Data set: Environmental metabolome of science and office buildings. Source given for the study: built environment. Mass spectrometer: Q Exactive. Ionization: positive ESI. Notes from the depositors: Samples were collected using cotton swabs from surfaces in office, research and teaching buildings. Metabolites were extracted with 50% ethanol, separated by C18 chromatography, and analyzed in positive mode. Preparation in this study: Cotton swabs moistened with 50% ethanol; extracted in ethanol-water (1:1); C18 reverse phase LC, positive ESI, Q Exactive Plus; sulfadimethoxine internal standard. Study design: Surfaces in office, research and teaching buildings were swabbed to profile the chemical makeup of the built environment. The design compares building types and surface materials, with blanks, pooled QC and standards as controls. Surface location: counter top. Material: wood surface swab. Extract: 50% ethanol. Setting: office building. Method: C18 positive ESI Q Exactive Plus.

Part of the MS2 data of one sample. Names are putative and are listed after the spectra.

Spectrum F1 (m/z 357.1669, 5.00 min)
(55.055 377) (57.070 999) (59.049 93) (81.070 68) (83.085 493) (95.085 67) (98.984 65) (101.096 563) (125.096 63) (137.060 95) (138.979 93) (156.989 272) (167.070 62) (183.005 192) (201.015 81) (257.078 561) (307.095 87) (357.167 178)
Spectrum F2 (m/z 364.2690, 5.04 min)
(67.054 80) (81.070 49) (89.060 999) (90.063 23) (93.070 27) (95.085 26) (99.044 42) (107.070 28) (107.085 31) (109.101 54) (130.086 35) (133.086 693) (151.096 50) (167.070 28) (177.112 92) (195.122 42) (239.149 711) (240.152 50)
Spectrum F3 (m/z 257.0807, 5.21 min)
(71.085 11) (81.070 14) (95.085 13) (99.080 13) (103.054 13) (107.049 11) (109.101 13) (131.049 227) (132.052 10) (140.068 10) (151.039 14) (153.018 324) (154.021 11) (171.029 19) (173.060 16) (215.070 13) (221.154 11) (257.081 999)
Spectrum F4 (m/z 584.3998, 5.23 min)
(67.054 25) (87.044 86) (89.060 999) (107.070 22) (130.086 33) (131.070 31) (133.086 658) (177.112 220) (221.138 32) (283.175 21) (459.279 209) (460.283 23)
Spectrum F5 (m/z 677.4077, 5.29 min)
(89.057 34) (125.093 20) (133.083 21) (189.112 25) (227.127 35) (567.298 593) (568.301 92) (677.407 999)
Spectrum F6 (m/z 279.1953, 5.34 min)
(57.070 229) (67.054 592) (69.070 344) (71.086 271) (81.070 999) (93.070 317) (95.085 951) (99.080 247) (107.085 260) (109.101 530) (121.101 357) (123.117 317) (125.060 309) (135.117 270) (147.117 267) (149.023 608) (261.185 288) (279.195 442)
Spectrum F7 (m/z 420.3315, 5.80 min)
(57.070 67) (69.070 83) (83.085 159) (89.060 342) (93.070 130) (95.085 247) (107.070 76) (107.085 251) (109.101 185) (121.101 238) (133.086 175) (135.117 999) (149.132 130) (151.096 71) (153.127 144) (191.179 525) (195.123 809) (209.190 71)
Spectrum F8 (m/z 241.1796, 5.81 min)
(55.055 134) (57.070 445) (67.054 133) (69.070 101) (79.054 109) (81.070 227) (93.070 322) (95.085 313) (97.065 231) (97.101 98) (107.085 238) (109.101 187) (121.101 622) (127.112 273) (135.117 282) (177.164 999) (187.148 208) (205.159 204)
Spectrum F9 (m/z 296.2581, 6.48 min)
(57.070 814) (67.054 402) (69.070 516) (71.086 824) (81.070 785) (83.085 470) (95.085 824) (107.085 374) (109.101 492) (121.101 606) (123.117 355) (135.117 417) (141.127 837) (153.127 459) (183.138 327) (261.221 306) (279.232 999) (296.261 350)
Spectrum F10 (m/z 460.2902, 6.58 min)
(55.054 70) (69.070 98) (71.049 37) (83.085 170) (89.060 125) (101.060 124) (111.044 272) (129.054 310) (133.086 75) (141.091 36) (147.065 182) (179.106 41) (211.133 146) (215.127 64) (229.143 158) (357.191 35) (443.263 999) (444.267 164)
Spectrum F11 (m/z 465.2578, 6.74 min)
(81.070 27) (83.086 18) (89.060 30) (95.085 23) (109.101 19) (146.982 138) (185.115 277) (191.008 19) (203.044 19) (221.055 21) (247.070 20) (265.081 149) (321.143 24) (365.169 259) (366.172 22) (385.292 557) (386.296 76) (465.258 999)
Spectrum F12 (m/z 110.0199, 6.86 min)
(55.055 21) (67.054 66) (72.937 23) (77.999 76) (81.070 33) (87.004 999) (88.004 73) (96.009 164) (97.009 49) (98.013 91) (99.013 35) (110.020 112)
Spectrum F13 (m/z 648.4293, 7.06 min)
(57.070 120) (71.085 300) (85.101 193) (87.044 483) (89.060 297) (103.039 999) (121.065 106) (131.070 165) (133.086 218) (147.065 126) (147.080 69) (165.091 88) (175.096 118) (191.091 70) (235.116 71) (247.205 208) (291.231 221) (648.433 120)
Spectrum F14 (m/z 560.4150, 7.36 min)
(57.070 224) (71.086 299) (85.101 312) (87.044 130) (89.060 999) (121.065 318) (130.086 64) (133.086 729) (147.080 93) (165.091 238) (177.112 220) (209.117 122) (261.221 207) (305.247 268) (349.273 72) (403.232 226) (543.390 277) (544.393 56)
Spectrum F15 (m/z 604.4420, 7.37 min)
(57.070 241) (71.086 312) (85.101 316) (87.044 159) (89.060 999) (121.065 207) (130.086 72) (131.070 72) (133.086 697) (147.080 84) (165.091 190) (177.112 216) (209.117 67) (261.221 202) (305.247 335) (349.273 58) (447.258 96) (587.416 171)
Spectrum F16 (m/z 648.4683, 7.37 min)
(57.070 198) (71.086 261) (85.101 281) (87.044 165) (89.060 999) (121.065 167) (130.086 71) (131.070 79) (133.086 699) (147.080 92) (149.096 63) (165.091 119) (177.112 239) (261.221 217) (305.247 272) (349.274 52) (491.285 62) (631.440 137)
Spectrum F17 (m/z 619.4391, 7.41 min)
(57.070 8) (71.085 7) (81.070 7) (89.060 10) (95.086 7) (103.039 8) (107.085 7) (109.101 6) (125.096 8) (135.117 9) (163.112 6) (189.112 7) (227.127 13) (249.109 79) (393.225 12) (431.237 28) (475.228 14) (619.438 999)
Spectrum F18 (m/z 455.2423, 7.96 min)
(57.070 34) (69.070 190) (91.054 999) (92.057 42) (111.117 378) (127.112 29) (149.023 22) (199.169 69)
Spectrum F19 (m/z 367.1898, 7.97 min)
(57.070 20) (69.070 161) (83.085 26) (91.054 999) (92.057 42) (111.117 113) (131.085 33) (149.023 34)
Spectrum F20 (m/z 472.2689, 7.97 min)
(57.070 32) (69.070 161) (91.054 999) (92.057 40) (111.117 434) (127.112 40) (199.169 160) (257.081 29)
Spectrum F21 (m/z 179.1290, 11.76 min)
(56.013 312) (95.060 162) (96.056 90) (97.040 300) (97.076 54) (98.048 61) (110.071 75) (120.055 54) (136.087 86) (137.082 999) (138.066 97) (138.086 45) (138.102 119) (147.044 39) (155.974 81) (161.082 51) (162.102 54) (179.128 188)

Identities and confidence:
F1 (357.1669): Likely formula C14H29O8P ([M+H]+, ion C14H30O8P+).
Peaks:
- 55.055: C4H7+
- 57.070: C4H9+
- 59.049: C3H7O+
- 81.070: C6H9+
- 83.085: C6H11+
- 95.085: C7H11+
- 98.984: H4O4P+
- 101.096: C6H13O+
- 125.096: C8H13O+
- 137.060: C8H9O2+
- 138.979: C2H4O5P+
- 156.989: C2H6O6P+
- 167.070: C9H11O3+
- 183.005: C4H8O6P+
- 201.015: C4H10O7P+
- 257.078: C8H18O7P+
- 357.167: precursor
Possible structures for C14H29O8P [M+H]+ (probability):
- CCCCOCCOP(=O)(OCCOCCCC)OCC(=O)O (in silico), p=15%
- something else, p=85%
F2 (364.2690): Likely formula C18H34O6 ([M+NH4]+, ion C18H38NO6+).
Peaks:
- 67.054: C5H7+
- 81.070: C6H9+
- 89.060: C4H9O2+
- 99.044: C5H7O2+
- 109.101: C8H13+
- 133.086: C6H13O3+
- 151.096: C6H15O4+
- 177.112: C8H17O4+
- 195.122: C8H19O5+
- 239.149: C10H23O6+
Possible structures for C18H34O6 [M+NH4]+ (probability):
- C=CCCCC=CCOCCOCCOCCOCCOCCO, p=35%
- something else, p=65%
F3 (257.0807): C15H12O4, seen as [M+H]+. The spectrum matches Pinocembrin, c1ccccc1C1CC(=O)c2c(O)cc(O)cc2O1 (MSI level 2).
Peaks:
- 103.054: C8H7+
- 107.049: C7H7O+
- 131.049: C9H7O+
- 151.039: C8H7O3+
- 153.018: C7H5O4+
- 173.060: C11H9O2+ (loss of C4H4O2)
- 215.070: C13H11O3+ (loss of C2H2O)
- 257.081: precursor
F4 (584.3998): Likely formula C28H54O11 ([M+NH4]+, ion C28H58NO11+).
Peaks:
- 87.044: C4H7O2+
- 89.060: C4H9O2+
- 133.086: C6H13O3+
- 177.112: C8H17O4+
- 459.279: C20H43O11+
F5 (677.4077): Unassigned.
F6 (279.1953): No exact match. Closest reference: FA 17:2;O ([M+H-H2O]+ 265.2162), shifted by +13.9793 (+O -H2). Ion formula C17H27O3+. Treat the relationship as a lead only.
Peaks:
- 57.070: C4H9+
- 67.054: C5H7+
- 69.070: C5H9+
- 71.086: C5H11+
- 81.070: C6H9+
- 93.070: C7H9+
- 95.085: C7H11+
- 99.080: C6H11O+
- 107.085: C8H11+
- 109.101: C8H13+
- 121.101: C9H13+
- 123.117: C9H15+
- 135.117: C10H15+
- 147.117: C11H15+
- 279.195: precursor
F7 (420.3315): Likely formula C22H42O6 ([M+NH4]+, ion C22H46NO6+).
Peaks:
- 57.070: C4H9+
- 69.070: C5H9+
- 83.085: C6H11+
- 93.070: C7H9+
- 95.085: C7H11+
- 107.070: C4H11O3+
- 107.085: C8H11+
- 109.101: C8H13+
- 121.101: C9H13+
- 135.117: C10H15+
- 149.132: C11H17+
- 151.096: C6H15O4+
- 153.127: C10H17O+
- 191.179: C14H23+
- 195.123: C8H19O5+
- 209.190: C14H25O+
F8 (241.1796): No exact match. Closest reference: Dodecanedioic acid, O=C(O)CCCCCCCCCCC(=O)O ([M+H-H2O]+ 213.1485), shifted by +28.0313 (+C2H4). That gives C14H25O3+. Treat the relationship as a lead only.
Peaks:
- 55.055: C4H7+
- 57.070: C4H9+
- 67.054: C5H7+
- 69.070: C5H9+
- 79.054: C6H7+
- 81.070: C6H9+
- 93.070: C7H9+
- 95.085: C7H11+
- 97.065: C6H9O+
- 97.101: C7H13+
- 107.085: C8H11+
- 109.101: C8H13+
- 121.101: C9H13+
- 127.112: C8H15O+
- 135.117: C10H15+
- 177.164: C13H21+ (loss of CH2O2 + H2O)
- 187.148: C14H19+ (loss of 3 H2O)
F9 (296.2581): The ion is C18H34NO2+.
Peaks:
- 57.070: C4H9+
- 67.054: C5H7+
- 69.070: C5H9+
- 71.086: C5H11+
- 81.070: C6H9+
- 83.085: C6H11+
- 95.085: C7H11+
- 107.085: C8H11+
- 109.101: C8H13+
- 121.101: C9H13+
- 123.117: C9H15+
- 135.117: C10H15+
- 141.127: C9H17O+
- 153.127: C10H17O+
- 183.138: C11H19O2+
- 261.221: C18H29O+ (loss of H2O + NH3)
- 279.232: C18H31O2+ (loss of NH3)
- 296.261: precursor
F10 (460.2902): Likely formula C23H38O8 ([M+NH4]+, ion C23H42NO8+).
Peaks:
- 55.054: C4H7+
- 69.070: C5H9+
- 83.085: C6H11+
- 89.060: C4H9O2+
- 101.060: C5H9O2+
- 111.044: C6H7O2+
- 129.054: C6H9O3+
- 133.086: C6H13O3+
- 147.065: C6H11O4+
- 179.106: C11H15O2+
- 211.133: C12H19O3+
- 215.127: C11H19O4+
- 229.143: C12H21O4+
- 443.263: C23H39O8+ (loss of NH3)
Possible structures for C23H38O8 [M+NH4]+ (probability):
- CC1(C)COC(=O)CCCCC(=O)OCCCCCCOC(=O)CCCCC(=O)OC1, p=26%
- CC1(C)CCOC(=O)CCCCC(=O)OCC(C)(C)COC(=O)CCCCC(=O)OC1 (in silico), p=12%
- something else, p=62%
F11 (465.2578): Likely formula C20H43O8P ([M+Na]+, ion C20H43NaO8P+). Class: Organic phosphoric acids and derivatives.
Peaks:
- 81.070: C6H9+
- 89.060: C4H9O2+
- 95.085: C7H11+
- 146.982: C2H5NaO4P+
- 185.115: C8H18NaO3+
- 265.081: C8H19NaO6P+
- 321.143: C12H27NaO6P+
- 365.169: C14H31NaO7P+
- 385.292: C20H42NaO5+ (loss of HPO3)
- 465.258: precursor
Possible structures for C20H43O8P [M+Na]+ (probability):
- CCCCOCCOCCOP(=O)(OCCOCCCC)OCCOCCCC (in silico), p=17%
- CCCCCCCCCCCCOCCOCCOCCOCCOP(=O)(O)O, p=3%
- something else, p=80%
F12 (110.0199): Not annotated.
F13 (648.4293): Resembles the [M+NH4]+ spectrum of Nonoxynol-9 (CCCCCCCCCc1ccc(OCCOCCOCCOCCOCCOCCOCCOCCOCCO)cc1, m/z 634.4525); the precursor differs by +O -H2. Ion C33H62NO11+, neutral C33H58O11. Likely change: CH2 oxidized to a carbonyl. The formula is firmer than the structure.
Peaks:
- 57.070: C4H9+
- 71.085: C5H11+
- 85.101: C6H13+
- 87.044: C4H7O2+
- 89.060: C4H9O2+
- 103.039: C4H7O3+
- 121.065: C8H9O+
- 131.070: C6H11O3+
- 133.086: C6H13O3+
- 147.065: C6H11O4+
- 147.080: C10H11O+
- 165.091: C10H13O2+
- 175.096: C8H15O4+
- 191.091: C8H15O5+
- 247.205: C17H27O+
- 291.231: C19H31O2+
- 648.433: precursor
F14 (560.4150): The ion is C30H58NO8+.
Peaks:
- 57.070: C4H9+
- 71.086: C5H11+
- 85.101: C6H13+
- 87.044: C4H7O2+
- 121.065: C8H9O+
- 147.080: C10H11O+
- 165.091: C10H13O2+
- 209.117: C12H17O3+
- 261.221: C18H29O+
- 305.247: C20H33O2+
- 403.232: C20H35O8+
- 543.390: C30H55O8+ (loss of NH3)
F15 (604.4420): The ion is C32H62NO9+. Class: Phenol ethers.
Peaks:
- 57.070: C4H9+
- 71.086: C5H11+
- 85.101: C6H13+
- 87.044: C4H7O2+
- 121.065: C8H9O+
- 131.070: C6H11O3+
- 147.080: C10H11O+
- 165.091: C10H13O2+
- 209.117: C12H17O3+
- 261.221: C18H29O+
- 305.247: C20H33O2+
- 447.258: C22H39O9+
- 587.416: C32H59O9+ (loss of NH3)
F16 (648.4683): The ion is C34H66NO10+.
Peaks:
- 57.070: C4H9+
- 71.086: C5H11+
- 85.101: C6H13+
- 87.044: C4H7O2+
- 121.065: C8H9O+
- 131.070: C6H11O3+
- 147.080: C10H11O+
- 149.096: C10H13O+
- 165.091: C10H13O2+
- 261.221: C18H29O+
- 305.247: C20H33O2+
- 349.274: C22H37O3+
- 491.285: C24H43O10+
- 631.440: C34H63O10+ (loss of NH3)
F17 (619.4391): Likely formula C31H64O10 ([M+Na]+, ion C31H64NaO10+). Class: Organooxygen compounds. Another ion of the same compound would help confirm this.
Peaks:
- 57.070: C4H9+
- 71.085: C5H11+
- 81.070: C6H9+
- 89.060: C4H9O2+
- 95.086: C7H11+
- 103.039: C4H7O3+
- 107.085: C8H11+
- 109.101: C8H13+
- 125.096: C8H13O+
- 135.117: C10H15+
- 163.112: C11H15O+
- 189.112: C9H17O4+
- 227.127: C12H19O4+
- 619.438: precursor
F18 (455.2423): The ion is C27H35O6+. Class: Benzene and substituted derivatives.
Peaks:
- 69.070: C5H9+
- 91.054: C7H7+
- 111.117: C8H15+
- 199.169: C12H23O2+
F19 (367.1898): The ion is C23H27O4+. Class: Benzene and substituted derivatives.
Peaks:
- 69.070: C5H9+
- 91.054: C7H7+
- 111.117: C8H15+
F20 (472.2689): The ion is C27H38NO6+. Class: Benzene and substituted derivatives.
Peaks:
- 69.070: C5H9+
- 91.054: C7H7+
- 111.117: C8H15+
- 199.169: C12H23O2+
F21 (179.1290): The ion is C9H15N4+.
Peaks:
- 95.060: C5H7N2+ (loss of C4H8N2)
- 96.056: C4H6N3+ (loss of C5H9N)
- 97.076: C5H9N2+ (loss of C4H6N2)
- 110.071: C5H8N3+ (loss of C4H7N)
- 120.055: C6H6N3+ (loss of C3H9N)
- 136.087: C7H10N3+ (loss of C2H5N)
- 137.082: C6H9N4+ (loss of C3H6)
- 138.102: C7H12N3+ (loss of C2H3N)
- 162.102: C9H12N3+ (loss of NH3)
- 179.128: precursor
